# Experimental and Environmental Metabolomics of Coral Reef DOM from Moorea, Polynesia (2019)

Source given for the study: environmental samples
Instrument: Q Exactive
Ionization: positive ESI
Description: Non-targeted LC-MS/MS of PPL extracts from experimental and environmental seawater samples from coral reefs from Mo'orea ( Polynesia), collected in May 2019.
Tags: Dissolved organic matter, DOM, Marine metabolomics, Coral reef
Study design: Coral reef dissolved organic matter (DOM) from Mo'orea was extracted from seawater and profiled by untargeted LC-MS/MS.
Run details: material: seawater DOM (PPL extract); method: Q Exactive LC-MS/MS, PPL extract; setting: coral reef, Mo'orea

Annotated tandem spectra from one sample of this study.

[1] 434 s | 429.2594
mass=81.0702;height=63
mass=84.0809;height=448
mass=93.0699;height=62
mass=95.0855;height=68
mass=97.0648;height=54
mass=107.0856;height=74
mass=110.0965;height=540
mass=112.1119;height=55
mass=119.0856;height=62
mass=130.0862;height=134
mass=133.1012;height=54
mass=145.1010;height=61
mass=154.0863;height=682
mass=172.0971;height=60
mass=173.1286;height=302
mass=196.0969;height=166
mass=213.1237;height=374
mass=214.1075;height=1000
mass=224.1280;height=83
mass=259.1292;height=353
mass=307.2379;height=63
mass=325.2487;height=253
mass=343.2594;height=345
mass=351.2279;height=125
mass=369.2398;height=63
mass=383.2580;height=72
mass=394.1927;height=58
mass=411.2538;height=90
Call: Ion C21H37N2O7+, likely [M+H]+ of C21H36N2O7; structure open. Likely class: Carboxylic acids and derivatives. (p = 0.95).
Assigned peaks: m/z 81.0702 C6H9+; m/z 84.0809 C5H10N+; m/z 93.0699 C7H9+; m/z 95.0855 C7H11+; m/z 97.0648 C6H9O+; m/z 107.0856 C8H11+; m/z 110.0965 C7H12N+; m/z 112.1119 C7H14N+; m/z 119.0856 C9H11+; m/z 130.0862 C6H12NO2+; m/z 133.1012 C10H13+; m/z 145.1010 C11H13+; m/z 154.0863 C8H12NO2+; m/z 172.0971 C8H14NO3+; m/z 173.1286 C8H17N2O2+; m/z 196.0969 C10H14NO3+; m/z 213.1237 C10H17N2O3+; m/z 214.1075 C10H16NO4+; m/z 224.1280 C12H18NO3+; m/z 259.1292 C11H19N2O5+; m/z 307.2379 C18H31N2O2+; m/z 325.2487 C18H33N2O3+; m/z 343.2594 C18H35N2O4+ (loss of C3H2O3); m/z 351.2279 C19H31N2O4+ (loss of C2H6O3)

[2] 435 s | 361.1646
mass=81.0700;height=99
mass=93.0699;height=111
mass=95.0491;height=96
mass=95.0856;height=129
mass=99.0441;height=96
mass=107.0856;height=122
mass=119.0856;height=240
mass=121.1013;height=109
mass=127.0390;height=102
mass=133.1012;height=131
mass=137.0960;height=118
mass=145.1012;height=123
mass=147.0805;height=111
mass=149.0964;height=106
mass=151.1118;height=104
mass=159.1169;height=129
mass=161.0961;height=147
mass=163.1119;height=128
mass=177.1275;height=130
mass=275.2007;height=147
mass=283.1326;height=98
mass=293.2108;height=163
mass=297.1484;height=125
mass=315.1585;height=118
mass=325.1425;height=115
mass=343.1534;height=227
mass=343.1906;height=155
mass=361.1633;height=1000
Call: The ion is C20H25O6+. (p = 0.99).
Assigned peaks: m/z 81.0700 C6H9+; m/z 93.0699 C7H9+; m/z 95.0491 C6H7O+; m/z 95.0856 C7H11+; m/z 99.0441 C5H7O2+; m/z 107.0856 C8H11+; m/z 119.0856 C9H11+; m/z 121.1013 C9H13+; m/z 127.0390 C6H7O3+; m/z 133.1012 C10H13+; m/z 137.0960 C9H13O+; m/z 145.1012 C11H13+; m/z 147.0805 C10H11O+; m/z 149.0964 C10H13O+; m/z 151.1118 C10H15O+; m/z 159.1169 C12H15+; m/z 161.0961 C11H13O+; m/z 163.1119 C11H15O+; m/z 177.1275 C12H17O+; m/z 283.1326 C18H19O3+ (loss of C2H6O3); m/z 297.1484 C19H21O3+ (loss of CH2O2 + H2O); m/z 315.1585 C19H23O4+ (loss of CH2O2); m/z 343.1534 C20H23O5+ (loss of H2O); m/z 361.1633 C20H25O6+ (precursor)

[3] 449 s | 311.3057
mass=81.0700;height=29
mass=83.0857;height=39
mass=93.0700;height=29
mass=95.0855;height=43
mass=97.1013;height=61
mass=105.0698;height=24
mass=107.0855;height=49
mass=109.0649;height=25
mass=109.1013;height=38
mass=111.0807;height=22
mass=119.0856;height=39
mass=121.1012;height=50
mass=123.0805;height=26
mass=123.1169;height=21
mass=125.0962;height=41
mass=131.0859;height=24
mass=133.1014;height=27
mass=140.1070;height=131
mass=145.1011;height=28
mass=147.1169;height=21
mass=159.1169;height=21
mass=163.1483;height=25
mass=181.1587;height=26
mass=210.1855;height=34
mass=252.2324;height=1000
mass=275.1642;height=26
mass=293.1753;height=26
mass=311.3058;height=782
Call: The ion is C19H39N2O+. (p = 0.97).
Assigned peaks: m/z 95.0855 C7H11+; m/z 97.1013 C7H13+; m/z 107.0855 C8H11+; m/z 121.1012 C9H13+; m/z 125.0962 C8H13O+; m/z 140.1070 C8H14NO+; m/z 252.2324 C16H30NO+ (loss of C3H9N); m/z 311.3058 C19H39N2O+ (precursor)

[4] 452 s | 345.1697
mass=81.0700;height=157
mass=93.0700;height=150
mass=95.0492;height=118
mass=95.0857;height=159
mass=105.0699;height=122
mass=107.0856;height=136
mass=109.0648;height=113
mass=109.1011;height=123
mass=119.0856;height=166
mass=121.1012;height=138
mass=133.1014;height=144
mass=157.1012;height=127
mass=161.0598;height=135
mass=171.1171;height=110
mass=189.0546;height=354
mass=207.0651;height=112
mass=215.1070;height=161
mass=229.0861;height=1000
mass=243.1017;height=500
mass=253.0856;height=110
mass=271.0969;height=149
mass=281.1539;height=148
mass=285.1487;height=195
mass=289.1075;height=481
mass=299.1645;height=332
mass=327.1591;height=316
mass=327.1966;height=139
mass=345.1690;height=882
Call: The ion is C20H25O5+. (p = 1.00).
Assigned peaks: m/z 81.0700 C6H9+; m/z 93.0700 C7H9+; m/z 95.0492 C6H7O+; m/z 95.0857 C7H11+; m/z 105.0699 C8H9+; m/z 107.0856 C8H11+; m/z 109.0648 C7H9O+; m/z 109.1011 C8H13+; m/z 119.0856 C9H11+; m/z 121.1012 C9H13+; m/z 133.1014 C10H13+; m/z 157.1012 C12H13+; m/z 161.0598 C10H9O2+; m/z 171.1171 C13H15+; m/z 189.0546 C11H9O3+; m/z 207.0651 C11H11O4+; m/z 215.1070 C14H15O2+; m/z 229.0861 C14H13O3+; m/z 243.1017 C15H15O3+; m/z 271.0969 C16H15O4+ (loss of C4H10O); m/z 281.1539 C19H21O2+ (loss of CH2O2 + H2O); m/z 285.1487 C18H21O3+ (loss of C2H4O2); m/z 289.1075 C16H17O5+ (loss of C4H8); m/z 299.1645 C19H23O3+ (loss of CH2O2); m/z 327.1591 C20H23O4+ (loss of H2O); m/z 345.1690 C20H25O5+ (precursor)

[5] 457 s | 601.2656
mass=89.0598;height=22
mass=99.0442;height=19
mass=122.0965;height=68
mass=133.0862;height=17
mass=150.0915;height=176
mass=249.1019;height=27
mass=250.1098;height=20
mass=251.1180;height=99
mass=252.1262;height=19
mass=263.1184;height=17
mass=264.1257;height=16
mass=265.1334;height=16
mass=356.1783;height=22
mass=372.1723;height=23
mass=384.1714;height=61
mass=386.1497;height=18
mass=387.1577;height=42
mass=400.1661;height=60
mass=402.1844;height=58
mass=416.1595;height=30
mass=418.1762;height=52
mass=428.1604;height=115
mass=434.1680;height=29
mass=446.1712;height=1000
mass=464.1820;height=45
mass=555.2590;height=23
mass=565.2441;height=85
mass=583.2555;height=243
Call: Ion C33H37N4O7+, likely [M+H]+ of C33H36N4O7; structure open. (p = 0.96).
Assigned peaks: m/z 122.0965 C8H12N+; m/z 150.0915 C9H12NO+; m/z 251.1180 C16H15N2O+; m/z 384.1714 C24H22N3O2+; m/z 400.1661 C24H22N3O3+; m/z 402.1844 C29H24NO+; m/z 418.1762 C24H24N3O4+; m/z 428.1604 C25H22N3O4+; m/z 446.1712 C25H24N3O5+; m/z 464.1820 C25H26N3O6+; m/z 565.2441 C33H33N4O5+ (loss of 2 H2O); m/z 583.2555 C33H35N4O6+ (loss of H2O)

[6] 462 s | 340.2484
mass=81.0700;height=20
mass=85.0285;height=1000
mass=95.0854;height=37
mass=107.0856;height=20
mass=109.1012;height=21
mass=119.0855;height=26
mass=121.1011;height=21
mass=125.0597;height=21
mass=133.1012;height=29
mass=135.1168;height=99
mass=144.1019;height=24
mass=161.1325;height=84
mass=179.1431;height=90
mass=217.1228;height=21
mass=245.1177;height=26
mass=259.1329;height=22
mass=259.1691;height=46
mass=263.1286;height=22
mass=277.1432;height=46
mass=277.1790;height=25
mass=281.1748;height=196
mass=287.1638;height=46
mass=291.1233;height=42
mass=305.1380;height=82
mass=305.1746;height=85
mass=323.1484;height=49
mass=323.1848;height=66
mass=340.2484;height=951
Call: Level 3: CAR 12:2 | C19H33NO4 | [M+H]+.
Assigned peaks: m/z 85.0285 C4H5O2+; m/z 135.1168 C10H15+; m/z 161.1325 C12H17+; m/z 179.1431 C12H19O+; m/z 259.1691 C17H23O2+ (loss of C2H11NO2); m/z 281.1748 C16H25O4+ (loss of C3H9N); m/z 340.2484 C19H34NO4+ (precursor)

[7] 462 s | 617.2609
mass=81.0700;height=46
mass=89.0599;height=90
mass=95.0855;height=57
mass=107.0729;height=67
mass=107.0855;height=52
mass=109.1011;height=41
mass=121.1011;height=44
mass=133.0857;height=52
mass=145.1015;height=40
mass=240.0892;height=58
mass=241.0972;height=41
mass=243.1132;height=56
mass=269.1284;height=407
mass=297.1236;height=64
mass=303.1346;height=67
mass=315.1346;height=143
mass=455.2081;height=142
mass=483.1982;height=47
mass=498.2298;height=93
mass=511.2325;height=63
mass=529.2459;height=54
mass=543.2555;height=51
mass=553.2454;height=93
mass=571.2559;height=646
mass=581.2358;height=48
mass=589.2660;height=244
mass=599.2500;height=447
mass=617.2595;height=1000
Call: Ion C33H37N4O8+, likely [M+H]+ of C33H36N4O8; structure open. (p = 0.95).
Structure candidates for C33H36N4O8 [M+H]+, most likely first: CC(=O)C1=C(C)C(=O)NC1=Cc1[nH]c(Cc2[nH]c(C=C3NC(=O)C(C)=C3C(C)=O)c(C)c2CCC(=O)O)c(CCC(=O)O)c1C (0.12); CC=C1C(C=c2[nH]c(=Cc3[nH]c(C=C4NC(=O)C(CC(=O)O)=C4C)c(C)c3CCC(=O)O)c(CCC(=O)O)c2C)=NC(=O)C1C (in silico) (0.09); none of these (0.79)
Assigned peaks: m/z 81.0700 C6H9+; m/z 95.0855 C7H11+; m/z 107.0729 C7H9N+•; m/z 107.0855 C8H11+; m/z 109.1011 C8H13+; m/z 121.1011 C9H13+; m/z 145.1015 C11H13+; m/z 241.0972 C14H13N2O2+; m/z 243.1132 C14H15N2O2+; m/z 269.1284 C16H17N2O2+; m/z 297.1236 C17H17N2O3+; m/z 303.1346 C16H19N2O4+; m/z 315.1346 C17H19N2O4+; m/z 455.2081 C27H27N4O3+; m/z 511.2325 C29H35O8+; m/z 553.2454 C32H33N4O5+ (loss of CH2O2 + H2O); m/z 571.2559 C32H35N4O6+ (loss of CH2O2); m/z 589.2660 C32H37N4O7+ (loss of CO); m/z 599.2500 C33H35N4O7+ (loss of H2O); m/z 617.2595 C33H37N4O8+ (precursor)

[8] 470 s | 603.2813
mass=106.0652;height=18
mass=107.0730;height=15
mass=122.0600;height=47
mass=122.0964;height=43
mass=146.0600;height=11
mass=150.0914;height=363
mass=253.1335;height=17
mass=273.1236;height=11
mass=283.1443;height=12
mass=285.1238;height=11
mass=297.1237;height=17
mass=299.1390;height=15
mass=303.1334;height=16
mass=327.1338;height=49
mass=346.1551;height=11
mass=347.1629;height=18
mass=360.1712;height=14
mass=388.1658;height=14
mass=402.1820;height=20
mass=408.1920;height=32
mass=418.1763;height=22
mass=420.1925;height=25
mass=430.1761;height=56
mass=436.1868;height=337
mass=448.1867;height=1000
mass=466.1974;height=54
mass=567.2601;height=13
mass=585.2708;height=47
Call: Ion C33H39N4O7+, likely [M+H]+ of C33H38N4O7; structure open. Likely class: Tetrapyrroles and derivatives. (p = 0.99).
Structure candidates for C33H38N4O7 [M+H]+, most likely first: CCc1c(Cc2[nH]c3c(c2C)C(=O)CC3=C2N=C(C=C3NC(=O)C(C(O)CO)=C3C)C(C)C2CCC(=O)O)[nH]c(C=O)c1C (in silico) (0.15); none of these (0.85)
Assigned peaks: m/z 122.0600 C7H8NO+; m/z 122.0964 C8H12N+; m/z 150.0914 C9H12NO+; m/z 327.1338 C18H19N2O4+; m/z 430.1761 C25H24N3O4+; m/z 436.1868 C24H26N3O5+; m/z 448.1867 C25H26N3O5+; m/z 466.1974 C25H28N3O6+; m/z 585.2708 C33H37N4O6+ (loss of H2O)

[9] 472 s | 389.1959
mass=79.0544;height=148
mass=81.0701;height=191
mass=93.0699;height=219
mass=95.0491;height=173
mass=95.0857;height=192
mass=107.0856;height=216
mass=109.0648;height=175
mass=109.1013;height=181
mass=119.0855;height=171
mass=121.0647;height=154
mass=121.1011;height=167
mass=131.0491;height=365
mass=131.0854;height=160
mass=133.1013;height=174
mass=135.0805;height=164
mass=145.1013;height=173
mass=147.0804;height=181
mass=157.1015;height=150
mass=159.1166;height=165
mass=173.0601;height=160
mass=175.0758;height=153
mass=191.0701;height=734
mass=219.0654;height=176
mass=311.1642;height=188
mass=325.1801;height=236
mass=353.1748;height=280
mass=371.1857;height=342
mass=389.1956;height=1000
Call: The ion is C22H29O6+. (p = 1.00).
Assigned peaks: m/z 79.0544 C6H7+; m/z 81.0701 C6H9+; m/z 93.0699 C7H9+; m/z 95.0491 C6H7O+; m/z 95.0857 C7H11+; m/z 107.0856 C8H11+; m/z 109.0648 C7H9O+; m/z 109.1013 C8H13+; m/z 119.0855 C9H11+; m/z 121.0647 C8H9O+; m/z 121.1011 C9H13+; m/z 131.0491 C9H7O+; m/z 131.0854 C10H11+; m/z 133.1013 C10H13+; m/z 135.0805 C9H11O+; m/z 145.1013 C11H13+; m/z 147.0804 C10H11O+; m/z 157.1015 C12H13+; m/z 159.1166 C12H15+; m/z 173.0601 C11H9O2+; m/z 175.0758 C11H11O2+; m/z 191.0701 C11H11O3+; m/z 219.0654 C12H11O4+; m/z 311.1642 C20H23O3+ (loss of C2H6O3); m/z 325.1801 C21H25O3+ (loss of CH2O2 + H2O); m/z 353.1748 C22H25O4+ (loss of 2 H2O); m/z 371.1857 C22H27O5+ (loss of H2O); m/z 389.1956 C22H29O6+ (precursor)

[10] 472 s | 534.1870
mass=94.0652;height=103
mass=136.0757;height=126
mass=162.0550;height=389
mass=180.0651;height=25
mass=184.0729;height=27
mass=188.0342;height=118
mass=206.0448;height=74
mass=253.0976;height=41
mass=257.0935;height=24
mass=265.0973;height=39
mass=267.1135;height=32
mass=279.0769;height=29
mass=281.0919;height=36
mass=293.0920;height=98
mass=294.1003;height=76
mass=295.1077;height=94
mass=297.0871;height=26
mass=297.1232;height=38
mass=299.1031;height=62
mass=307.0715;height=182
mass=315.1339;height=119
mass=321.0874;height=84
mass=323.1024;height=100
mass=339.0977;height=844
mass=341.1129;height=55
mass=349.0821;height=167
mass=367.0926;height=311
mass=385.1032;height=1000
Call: Ion C28H28N3O8+, likely [M+H]+ of C28H27N3O8; structure open. (p = 0.91).
Assigned peaks: m/z 94.0652 C6H8N+; m/z 136.0757 C8H10NO+; m/z 162.0550 C9H8NO2+; m/z 188.0342 C10H6NO3+; m/z 206.0448 C10H8NO4+; m/z 253.0976 C15H13N2O2+; m/z 293.0920 C17H13N2O3+; m/z 295.1077 C17H15N2O3+; m/z 299.1031 C16H15N2O4+; m/z 307.0715 C17H11N2O4+; m/z 315.1339 C17H19N2O4+; m/z 321.0874 C18H13N2O4+; m/z 323.1024 C18H15N2O4+; m/z 339.0977 C18H15N2O5+; m/z 341.1129 C18H17N2O5+; m/z 349.0821 C19H13N2O5+; m/z 367.0926 C19H15N2O6+; m/z 385.1032 C19H17N2O7+

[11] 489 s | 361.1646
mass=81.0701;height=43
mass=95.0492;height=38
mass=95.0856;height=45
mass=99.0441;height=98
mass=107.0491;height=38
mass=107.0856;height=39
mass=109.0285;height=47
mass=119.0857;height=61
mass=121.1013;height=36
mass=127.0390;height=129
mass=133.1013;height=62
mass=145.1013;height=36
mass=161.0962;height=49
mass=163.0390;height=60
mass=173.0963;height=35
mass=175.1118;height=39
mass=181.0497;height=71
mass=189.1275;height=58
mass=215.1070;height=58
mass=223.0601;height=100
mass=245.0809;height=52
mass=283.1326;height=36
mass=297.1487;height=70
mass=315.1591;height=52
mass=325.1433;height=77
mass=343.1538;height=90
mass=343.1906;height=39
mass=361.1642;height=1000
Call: Ion C20H25O6+, likely [M+H]+ of C20H24O6; structure open. (p = 0.72).
Assigned peaks: m/z 81.0701 C6H9+; m/z 95.0492 C6H7O+; m/z 95.0856 C7H11+; m/z 99.0441 C5H7O2+; m/z 107.0491 C7H7O+; m/z 107.0856 C8H11+; m/z 109.0285 C6H5O2+; m/z 119.0857 C9H11+; m/z 121.1013 C9H13+; m/z 127.0390 C6H7O3+; m/z 133.1013 C10H13+; m/z 145.1013 C11H13+; m/z 161.0962 C11H13O+; m/z 163.0390 C9H7O3+; m/z 173.0963 C12H13O+; m/z 175.1118 C12H15O+; m/z 181.0497 C9H9O4+; m/z 189.1275 C13H17O+; m/z 215.1070 C14H15O2+; m/z 223.0601 C11H11O5+; m/z 245.0809 C14H13O4+; m/z 283.1326 C18H19O3+ (loss of C2H6O3); m/z 297.1487 C19H21O3+ (loss of CH2O2 + H2O); m/z 315.1591 C19H23O4+ (loss of CH2O2); m/z 325.1433 C20H21O4+ (loss of 2 H2O); m/z 343.1538 C20H23O5+ (loss of H2O); m/z 361.1642 C20H25O6+ (precursor)

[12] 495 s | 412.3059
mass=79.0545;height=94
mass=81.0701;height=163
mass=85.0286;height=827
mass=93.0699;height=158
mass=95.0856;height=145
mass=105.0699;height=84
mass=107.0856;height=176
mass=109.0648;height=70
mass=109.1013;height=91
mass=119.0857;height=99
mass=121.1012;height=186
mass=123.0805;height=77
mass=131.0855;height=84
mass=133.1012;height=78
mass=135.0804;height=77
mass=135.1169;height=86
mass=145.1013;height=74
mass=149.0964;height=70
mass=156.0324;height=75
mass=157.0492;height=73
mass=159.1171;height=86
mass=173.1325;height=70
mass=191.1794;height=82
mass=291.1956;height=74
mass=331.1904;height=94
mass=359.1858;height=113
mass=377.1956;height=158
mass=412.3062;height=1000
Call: acylcarnitine; CAR 16:2;O; C23H41NO5; [M+H]+.
Assigned peaks: m/z 79.0545 C6H7+; m/z 81.0701 C6H9+; m/z 85.0286 C4H5O2+; m/z 93.0699 C7H9+; m/z 95.0856 C7H11+; m/z 105.0699 C8H9+; m/z 107.0856 C8H11+; m/z 109.0648 C7H9O+; m/z 109.1013 C8H13+; m/z 119.0857 C9H11+; m/z 121.1012 C9H13+; m/z 123.0805 C8H11O+; m/z 131.0855 C10H11+; m/z 133.1012 C10H13+; m/z 135.0804 C9H11O+; m/z 135.1169 C10H15+; m/z 145.1013 C11H13+; m/z 149.0964 C10H13O+; m/z 157.0492 C7H9O4+; m/z 159.1171 C12H15+; m/z 173.1325 C13H17+; m/z 191.1794 C14H23+; m/z 412.3062 C23H42NO5+ (precursor)

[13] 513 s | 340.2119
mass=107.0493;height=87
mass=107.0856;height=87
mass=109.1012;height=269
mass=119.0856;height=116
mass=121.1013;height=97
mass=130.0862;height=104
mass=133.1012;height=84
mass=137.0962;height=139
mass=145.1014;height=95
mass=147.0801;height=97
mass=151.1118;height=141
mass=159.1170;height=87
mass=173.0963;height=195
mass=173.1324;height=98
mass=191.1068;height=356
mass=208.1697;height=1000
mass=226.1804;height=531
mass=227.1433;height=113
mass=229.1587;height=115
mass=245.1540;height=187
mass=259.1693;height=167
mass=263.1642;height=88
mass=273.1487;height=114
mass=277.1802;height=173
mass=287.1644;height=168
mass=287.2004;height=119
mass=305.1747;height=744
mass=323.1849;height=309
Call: Unassigned.

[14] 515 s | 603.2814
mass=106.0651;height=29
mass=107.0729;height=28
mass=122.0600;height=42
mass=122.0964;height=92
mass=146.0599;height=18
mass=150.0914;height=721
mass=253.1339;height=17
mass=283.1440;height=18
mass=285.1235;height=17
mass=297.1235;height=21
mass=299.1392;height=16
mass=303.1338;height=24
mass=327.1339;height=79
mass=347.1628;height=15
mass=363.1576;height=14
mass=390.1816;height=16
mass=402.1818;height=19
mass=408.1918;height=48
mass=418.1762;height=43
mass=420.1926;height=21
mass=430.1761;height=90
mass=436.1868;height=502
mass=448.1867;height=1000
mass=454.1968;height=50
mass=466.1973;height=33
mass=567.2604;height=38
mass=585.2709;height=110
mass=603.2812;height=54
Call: Ion C33H39N4O7+, likely [M+H]+ of C33H38N4O7; structure open. Likely class: Tetrapyrroles and derivatives. (p = 0.99).
Structure candidates for C33H38N4O7 [M+H]+, most likely first: CCc1c(Cc2[nH]c3c(c2C)C(=O)CC3=C2N=C(C=C3NC(=O)C(C(O)CO)=C3C)C(C)C2CCC(=O)O)[nH]c(C=O)c1C (in silico) (0.15); none of these (0.85)
Assigned peaks: m/z 122.0600 C7H8NO+; m/z 122.0964 C8H12N+; m/z 150.0914 C9H12NO+; m/z 327.1339 C18H19N2O4+; m/z 408.1918 C23H26N3O4+; m/z 418.1762 C24H24N3O4+; m/z 430.1761 C25H24N3O4+; m/z 436.1868 C24H26N3O5+; m/z 448.1867 C25H26N3O5+; m/z 454.1968 C24H28N3O6+; m/z 585.2709 C33H37N4O6+ (loss of H2O); m/z 603.2812 C33H39N4O7+ (precursor)

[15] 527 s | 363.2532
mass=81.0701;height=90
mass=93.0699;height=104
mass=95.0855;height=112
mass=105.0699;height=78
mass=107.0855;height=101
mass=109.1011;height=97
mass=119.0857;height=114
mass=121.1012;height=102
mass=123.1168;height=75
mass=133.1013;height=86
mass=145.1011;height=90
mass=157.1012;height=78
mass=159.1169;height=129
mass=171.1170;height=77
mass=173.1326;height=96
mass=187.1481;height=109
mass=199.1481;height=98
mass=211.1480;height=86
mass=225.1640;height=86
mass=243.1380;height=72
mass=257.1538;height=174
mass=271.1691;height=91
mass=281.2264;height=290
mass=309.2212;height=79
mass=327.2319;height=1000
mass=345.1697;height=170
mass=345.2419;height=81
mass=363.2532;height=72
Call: Level 3: related to the [M+H-H2O]+ ion of aphidicolin, CC1(CO)C(O)CCC2(C)C1CCC1CC3CC12CCC3(O)CO, with +C2H2O (+42.0106 Da). Ion formula C22H35O4+. The link is tentative.
Assigned peaks: m/z 81.0701 C6H9+; m/z 93.0699 C7H9+; m/z 95.0855 C7H11+; m/z 105.0699 C8H9+; m/z 107.0855 C8H11+; m/z 109.1011 C8H13+; m/z 119.0857 C9H11+; m/z 121.1012 C9H13+; m/z 123.1168 C9H15+; m/z 133.1013 C10H13+; m/z 145.1011 C11H13+; m/z 157.1012 C12H13+; m/z 159.1169 C12H15+; m/z 171.1170 C13H15+; m/z 173.1326 C13H17+; m/z 187.1481 C14H19+; m/z 199.1481 C15H19+; m/z 309.2212 C22H29O+ (loss of 3 H2O); m/z 327.2319 C22H31O2+ (loss of 2 H2O); m/z 345.2419 C22H33O3+ (loss of H2O); m/z 363.2532 C22H35O4+ (precursor)

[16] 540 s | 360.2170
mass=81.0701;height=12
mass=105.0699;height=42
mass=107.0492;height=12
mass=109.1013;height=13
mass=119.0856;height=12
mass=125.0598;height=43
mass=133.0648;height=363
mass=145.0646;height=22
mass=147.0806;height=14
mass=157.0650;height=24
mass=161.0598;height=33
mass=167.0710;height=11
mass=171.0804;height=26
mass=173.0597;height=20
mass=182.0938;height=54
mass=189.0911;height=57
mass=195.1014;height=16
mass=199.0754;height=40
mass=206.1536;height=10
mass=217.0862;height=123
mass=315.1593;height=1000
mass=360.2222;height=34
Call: The ion is C21H30NO4+. (p = 0.96).
Assigned peaks: m/z 105.0699 C8H9+; m/z 125.0598 C7H9O2+; m/z 133.0648 C9H9O+; m/z 189.0911 C12H13O2+; m/z 217.0862 C13H13O3+; m/z 315.1593 C19H23O4+ (loss of C2H7N)

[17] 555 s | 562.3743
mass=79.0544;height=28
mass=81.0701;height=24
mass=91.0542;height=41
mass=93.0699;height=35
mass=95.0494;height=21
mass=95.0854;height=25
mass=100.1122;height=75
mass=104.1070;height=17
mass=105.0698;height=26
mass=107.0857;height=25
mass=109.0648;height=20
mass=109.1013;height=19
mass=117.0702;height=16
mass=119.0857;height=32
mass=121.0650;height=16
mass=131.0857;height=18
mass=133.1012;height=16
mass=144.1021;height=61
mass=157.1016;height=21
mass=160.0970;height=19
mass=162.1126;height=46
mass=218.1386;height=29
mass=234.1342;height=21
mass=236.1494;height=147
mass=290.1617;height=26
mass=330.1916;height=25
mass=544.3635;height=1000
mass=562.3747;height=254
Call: The ion is C32H52NO7+. (p = 0.99).
Assigned peaks: m/z 91.0542 C7H7+; m/z 100.1122 C6H14N+; m/z 144.1021 C7H14NO2+; m/z 162.1126 C7H16NO3+; m/z 236.1494 C10H22NO5+; m/z 544.3635 C32H50NO6+ (loss of H2O); m/z 562.3747 C32H52NO7+ (precursor)

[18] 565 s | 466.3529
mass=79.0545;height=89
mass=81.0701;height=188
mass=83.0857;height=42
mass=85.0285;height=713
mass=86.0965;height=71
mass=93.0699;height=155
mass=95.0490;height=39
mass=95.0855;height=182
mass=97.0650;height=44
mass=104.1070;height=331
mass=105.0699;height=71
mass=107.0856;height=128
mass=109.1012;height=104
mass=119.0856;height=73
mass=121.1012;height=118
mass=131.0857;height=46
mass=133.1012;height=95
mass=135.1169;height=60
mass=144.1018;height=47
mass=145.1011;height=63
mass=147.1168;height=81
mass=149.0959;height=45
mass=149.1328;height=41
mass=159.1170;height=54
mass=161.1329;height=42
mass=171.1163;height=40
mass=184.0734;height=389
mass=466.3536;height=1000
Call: CAR 20:3;O, C27H47NO5, [M+H]+; acylcarnitine by its class-specific fragments. Only the carbons, unsaturation and extra oxygens of the chain are known.
Assigned peaks: m/z 79.0545 C6H7+; m/z 81.0701 C6H9+; m/z 83.0857 C6H11+; m/z 85.0285 C4H5O2+; m/z 86.0965 C5H12N+; m/z 93.0699 C7H9+; m/z 95.0490 C6H7O+; m/z 95.0855 C7H11+; m/z 97.0650 C6H9O+; m/z 104.1070 C5H14NO+; m/z 105.0699 C8H9+; m/z 107.0856 C8H11+; m/z 109.1012 C8H13+; m/z 119.0856 C9H11+; m/z 121.1012 C9H13+; m/z 131.0857 C10H11+; m/z 133.1012 C10H13+; m/z 135.1169 C10H15+; m/z 144.1018 C7H14NO2+; m/z 145.1011 C11H13+; m/z 147.1168 C11H15+; m/z 149.0959 C10H13O+; m/z 149.1328 C11H17+; m/z 159.1170 C12H15+; m/z 161.1329 C12H17+; m/z 171.1163 C13H15+; m/z 184.0734 C9H12O4+•; m/z 466.3536 C27H48NO5+ (precursor)

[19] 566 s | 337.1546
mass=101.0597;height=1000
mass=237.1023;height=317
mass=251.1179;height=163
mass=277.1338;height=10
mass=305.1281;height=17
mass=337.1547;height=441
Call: Ion C20H21N2O3+, likely [M+H]+ of C20H20N2O3; structure open. (p = 0.72).
Assigned peaks: m/z 101.0597 C5H9O2+; m/z 237.1023 C15H13N2O+; m/z 251.1179 C16H15N2O+ (loss of C4H6O2); m/z 337.1547 C20H21N2O3+ (precursor)

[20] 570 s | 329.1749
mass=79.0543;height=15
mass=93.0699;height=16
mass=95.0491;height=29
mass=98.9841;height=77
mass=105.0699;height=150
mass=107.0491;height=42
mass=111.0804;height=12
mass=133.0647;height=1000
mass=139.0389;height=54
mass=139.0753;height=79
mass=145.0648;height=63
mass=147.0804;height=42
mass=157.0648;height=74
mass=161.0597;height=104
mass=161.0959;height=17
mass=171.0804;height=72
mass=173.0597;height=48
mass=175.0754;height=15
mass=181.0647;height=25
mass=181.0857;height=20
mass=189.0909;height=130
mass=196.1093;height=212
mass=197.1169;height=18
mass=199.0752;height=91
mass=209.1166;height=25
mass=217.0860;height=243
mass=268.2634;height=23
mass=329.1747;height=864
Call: The ion is C20H25O4+. (p = 1.00).
Assigned peaks: m/z 105.0699 C8H9+; m/z 107.0491 C7H7O+; m/z 133.0647 C9H9O+; m/z 139.0389 C7H7O3+; m/z 139.0753 C8H11O2+; m/z 145.0648 C10H9O+; m/z 147.0804 C10H11O+; m/z 157.0648 C11H9O+; m/z 161.0597 C10H9O2+; m/z 171.0804 C12H11O+; m/z 173.0597 C11H9O2+; m/z 189.0909 C12H13O2+; m/z 196.1093 C11H16O3+•; m/z 199.0752 C13H11O2+; m/z 217.0860 C13H13O3+; m/z 329.1747 C20H25O4+ (precursor)

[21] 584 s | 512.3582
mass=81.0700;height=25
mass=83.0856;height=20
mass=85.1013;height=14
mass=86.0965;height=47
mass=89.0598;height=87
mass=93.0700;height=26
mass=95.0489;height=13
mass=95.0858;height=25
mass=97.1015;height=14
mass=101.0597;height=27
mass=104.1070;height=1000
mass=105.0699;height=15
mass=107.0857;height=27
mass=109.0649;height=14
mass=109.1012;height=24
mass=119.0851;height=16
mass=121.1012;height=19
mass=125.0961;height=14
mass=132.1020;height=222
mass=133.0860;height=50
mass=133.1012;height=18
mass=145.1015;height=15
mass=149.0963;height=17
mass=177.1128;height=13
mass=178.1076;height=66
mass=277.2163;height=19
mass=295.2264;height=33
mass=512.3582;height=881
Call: The ion is C28H50NO7+. Likely class: Fatty Acyls. (p = 0.94).
Assigned peaks: m/z 86.0965 C5H12N+; m/z 104.1070 C5H14NO+; m/z 132.1020 C6H14NO2+; m/z 178.1076 C7H16NO4+; m/z 512.3582 C28H50NO7+ (precursor)

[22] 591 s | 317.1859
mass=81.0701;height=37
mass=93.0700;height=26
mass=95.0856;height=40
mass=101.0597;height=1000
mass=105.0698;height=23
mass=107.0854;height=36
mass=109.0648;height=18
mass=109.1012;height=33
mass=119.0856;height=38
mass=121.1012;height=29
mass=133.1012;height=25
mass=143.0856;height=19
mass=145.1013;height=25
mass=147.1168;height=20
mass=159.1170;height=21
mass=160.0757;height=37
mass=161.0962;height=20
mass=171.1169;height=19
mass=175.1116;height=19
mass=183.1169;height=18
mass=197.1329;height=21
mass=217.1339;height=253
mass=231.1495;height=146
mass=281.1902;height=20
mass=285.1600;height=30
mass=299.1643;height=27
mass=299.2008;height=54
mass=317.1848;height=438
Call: The ion is C18H25N2O3+. (p = 0.98).
Assigned peaks: m/z 95.0856 C7H11+; m/z 101.0597 C5H9O2+; m/z 217.1339 C13H17N2O+; m/z 231.1495 C14H19N2O+ (loss of C4H6O2); m/z 317.1848 C18H25N2O3+ (precursor)
